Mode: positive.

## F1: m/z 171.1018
83.050(7)
85.064(13) "C5H9O+ (C4H6O2 lost)"
93.070(13) "C7H9+ (C2H6O3 lost)"
99.044(31) "C5H7O2+ (C4H8O lost)"
101.023(23) "C4H5O3+ (C5H10 lost)"
107.085(30) "C8H11+ (CH2O2 + H2O lost)"
111.044(33) "C6H7O2+ (C3H8O lost)"
125.097(13) "C8H13O+ (CH2O2 lost)"
153.090(8) "C9H13O2+ (H2O lost)"
171.102(100) "C9H15O3+ (precursor)"
Interpretation: Ion formula C9H15O3+; adduct and structure open. tR 231 s.

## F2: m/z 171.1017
85.064(7) "C5H9O+ (C4H6O2 lost)"
93.070(7) "C7H9+ (C2H6O3 lost)"
99.043(30) "C5H7O2+ (C4H8O lost)"
101.023(35) "C4H5O3+ (C5H10 lost)"
107.085(26) "C8H11+ (CH2O2 + H2O lost)"
111.043(16) "C6H7O2+ (C3H8O lost)"
125.097(18) "C8H13O+ (CH2O2 lost)"
135.081(8) "C9H11O+ (2 H2O lost)"
153.092(7)
171.101(100) "C9H15O3+ (precursor)"
Interpretation: C9H15O3+; most likely C9H14O3 as [M+H]+. No structure assigned. tR 232 s.

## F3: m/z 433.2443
97.101(9) "C7H13+"
125.096(12) "C8H13O+"
171.101(14) "C9H15O3+"
189.112(22) "C9H17O4+"
227.128(56) "C12H19O4+"
245.139(100) "C12H21O5+"
246.141(8)
397.222(18) "C21H33O7+ (2 H2O lost)"
415.233(45) "C21H35O8+ (H2O lost)"
416.238(8)
Interpretation: Best ion formula, uncertain: C21H37O9+. tR 248 s.

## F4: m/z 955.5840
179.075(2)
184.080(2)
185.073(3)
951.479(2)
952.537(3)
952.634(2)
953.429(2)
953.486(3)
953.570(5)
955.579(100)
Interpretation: Unassigned. tR 258 s.

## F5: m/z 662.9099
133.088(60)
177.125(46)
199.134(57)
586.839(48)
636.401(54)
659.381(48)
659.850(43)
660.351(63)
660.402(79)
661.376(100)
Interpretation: Unassigned. tR 265 s.

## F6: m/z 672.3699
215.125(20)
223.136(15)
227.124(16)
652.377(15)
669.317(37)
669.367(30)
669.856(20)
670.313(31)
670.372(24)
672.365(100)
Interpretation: Unassigned. tR 270 s.

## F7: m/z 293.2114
93.069(4) "C7H9+"
95.048(5)
99.080(4) "C6H11O+"
123.079(5)
151.111(39) "C10H15O+"
177.125(5)
223.130(6)
275.199(10) "C18H27O2+ (H2O lost)"
291.187(5)
293.211(100) "C18H29O3+ (precursor)"
Interpretation: Ion formula C18H29O3+; adduct and structure open. tR 327 s.

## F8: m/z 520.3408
104.108(8) "C5H14NO+"
124.996(4)
184.074(28) "C5H15NO4P+"
307.266(7)
500.298(4)
517.320(31)
517.821(22)
518.319(18)
518.832(5)
520.340(100) "C26H51NO7P+ (precursor)"
Interpretation: Lipid: LPC 18:2 (C26H50NO7P, [M+H]+). tR 349 s.

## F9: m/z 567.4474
85.101(15) "C6H13+"
89.060(68) "C4H9O2+"
133.085(75) "C6H13O3+"
177.113(46) "C8H17O4+"
221.139(17)
285.277(35) "C18H37O2+"
309.277(39) "C20H37O2+"
329.306(12) "C20H41O3+"
371.227(23) "C16H35O9+"
567.448(100) "C30H63O9+ (precursor)"
Interpretation: C30H63O9+; most likely C30H62O9 as [M+H]+. No structure assigned. Class: Organooxygen compounds. tR 425 s.
Chance of each structure for C30H62O9 [M+H]+: CCCCCCCCCCCCCCOCCOCCOCCOCCOCCOCCOCCOCCO (0.49); something else (0.51)

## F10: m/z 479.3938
85.102(22) "C6H13+"
89.060(75)
99.116(17) "C7H15+"
113.132(18) "C8H17+"
133.086(100)
177.114(64)
239.150(19)
283.175(55) "C12H27O7+"
285.278(31) "C18H37O2+"
479.395(82) "C26H55O7+ (precursor)"
Interpretation: C26H55O7+; most likely C26H54O7 as [M+H]+. No structure assigned. Class: Organooxygen compounds. tR 427 s.
Chance of each structure for C26H54O7 [M+H]+: 3,6,9,12,15,18-Hexaoxadotriacontan-1-ol, CCCCCCCCCCCCCCOCCOCCOCCOCCOCCOCCO (0.47); something else (0.53)

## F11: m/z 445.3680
95.084(14)
133.103(15)
145.101(27) "C11H13+"
159.116(16) "C12H15+"
283.243(14)
381.353(28)
409.345(27) "C29H45O+ (2 H2O lost)"
427.356(100) "C29H47O2+ (H2O lost)"
428.360(24)
443.337(16)
Interpretation: Ion formula C29H49O3+; adduct and structure open. tR 486 s.

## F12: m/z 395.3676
81.069(17) "C6H9+"
83.086(9) "C6H11+"
109.102(17)
133.101(11) "C10H13+"
145.101(33) "C11H13+"
147.113(10)
159.116(17) "C12H15+"
173.133(10) "C13H17+"
241.198(9)
395.366(100)
Interpretation: Ion formula C29H47+; adduct and structure open. Class: Steroids and steroid derivatives. tR 491 s.

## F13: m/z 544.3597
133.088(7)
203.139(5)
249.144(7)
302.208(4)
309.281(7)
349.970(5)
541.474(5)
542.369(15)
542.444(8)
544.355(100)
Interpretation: No annotation. tR 511 s.

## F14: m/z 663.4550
327.077(13) "C18H16O4P+"
383.141(15) "C22H24O4P+"
439.204(23) "C26H32O4P+"
495.266(37) "C30H40O4P+"
496.272(12)
551.330(27) "C34H48O4P+"
552.335(10)
607.391(23) "C38H56O4P+ (C4H8 lost)"
608.396(8)
663.455(100) "C42H64O4P+ (precursor)"
Interpretation: Tentative: Tris(2,4-di-tert-butylphenyl)phosphate (C42H63O4P, [M+H]+), CC(C)(C)c1ccc(OP(=O)(Oc2ccc(C(C)(C)C)cc2C(C)(C)C)Oc2ccc(C(C)(C)C)cc2C(C)(C)C)c(C(C)(C)C)c1, or a close isomer. Class: Organic acids and derivatives > Organic phosphoric acids and derivatives. tR 602 s.
